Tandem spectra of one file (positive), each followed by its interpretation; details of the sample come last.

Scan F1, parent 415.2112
Strong (25-100%): 181.0858 [C10H13O3+] 195.1015 [C11H15O3+] 216.1145 [C14H16O2+•] 232.1093 [C14H16O3+•] 247.1328 [C15H19O3+] | Weak (0-25%): 165.0546 [C9H9O3+] 166.0624 [C9H10O3+•] 173.0960 [C12H13O+] 180.0780 [C10H12O3+•] 187.1118 201.0909 [C13H13O2+] 209.1171 [C12H17O3+] 217.0862 [C13H13O3+] 217.1219 [C14H17O2+] 415.2106 [C24H31O6+ precursor]
ID: [M+H-H2O]+ of 3,4-dimethyl-2,5-bis(3,4,5-trimethoxyphenyl)oxolane (C24H32O7); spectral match. COc1cc(C2OC(c3cc(OC)c(OC)c(OC)c3)C(C)C2C)cc(OC)c1OC. Belongs to Lignans, neolignans and related compounds > Furanoid lignans. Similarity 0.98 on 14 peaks. Eluted at 5.9 min.

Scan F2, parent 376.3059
Strong (25-100%): 72.0447 [C3H6NO+] 118.0498 [C4H8NO3+] 376.3060 [C20H42NO5+ precursor] | Weak (0-25%): 74.0604 [C3H8NO+] 76.0395 [C2H6NO2+] 81.0702 [C6H9+] 83.0856 86.0601 88.0394 [C3H6NO2+] 95.0856 [C7H11+] 109.1010 [C8H13+] 114.0549 149.0596 [C9H9O2+] 282.2785 [C18H36NO+ (loss of C2H6O4)] 310.2739 [C19H36NO2+ (loss of CH6O3)] 312.2888 [C19H38NO2+ (loss of CH2O2 + H2O)] 340.2834 358.2959 [C20H40NO4+ (loss of H2O)]
ID: The ion is C20H42NO5+. Class: Carboxylic acids and derivatives. Eluted at 5.8 min.

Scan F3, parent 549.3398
Strong (25-100%): 405.2971 [C23H42NaO4+] 487.3388 [C28H48NaO5+ (loss of CH2O3)] 531.3289 [C29H48NaO7+ (loss of H2O)] 549.3384 [C29H50NaO8+ precursor] | Weak (0-25%): 81.0699 [C6H9+] 95.0855 [C7H11+] 107.0855 [C8H11+] 135.1169 175.0737 [C9H12NaO2+] 253.9641 361.3069 [C22H42NaO2+] 377.3026 [C22H42NaO3+] 387.2905 [C25H39O3+] 423.3082 [C23H44NaO5+] 469.3277 [C28H46NaO4+ (loss of CH4O4)] 503.3334 [C28H48NaO6+ (loss of CH2O2)] 515.1652 531.4136
ID: Likely formula C29H50O8 ([M+Na]+, ion C29H50NaO8+). Eluted at 5.7 min.

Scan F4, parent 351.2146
Strong (25-100%): 67.0546 [C5H7+] 81.0701 [C6H9+] 93.0699 [C7H9+] 95.0855 [C7H11+] 107.0855 [C8H11+] 109.1012 [C8H13+] 123.1168 [C9H15+] 191.1042 [C10H16NaO2+] 195.0994 [C9H16NaO3+] 221.1149 [C11H18NaO3+] 263.1254 [C13H20NaO4+ (loss of C5H12O)] 351.2132 [C18H32NaO5+ precursor] | Weak (0-25%): 79.0545 [C6H7+] 119.0857 [C9H11+] 121.1012 133.1014 135.1169 147.1169 [C11H15+]
ID: The ion is C18H32NaO5+. Another ion of the same compound would help confirm this. Eluted at 5.9 min.

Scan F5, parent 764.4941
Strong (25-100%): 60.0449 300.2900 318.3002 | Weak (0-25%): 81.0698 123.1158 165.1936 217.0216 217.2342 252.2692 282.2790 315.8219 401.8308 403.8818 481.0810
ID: No confident match or formula. Eluted at 5.8 min.

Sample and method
Source given for the study: environmental samples
Mass spectrometer: Q Exactive
Method: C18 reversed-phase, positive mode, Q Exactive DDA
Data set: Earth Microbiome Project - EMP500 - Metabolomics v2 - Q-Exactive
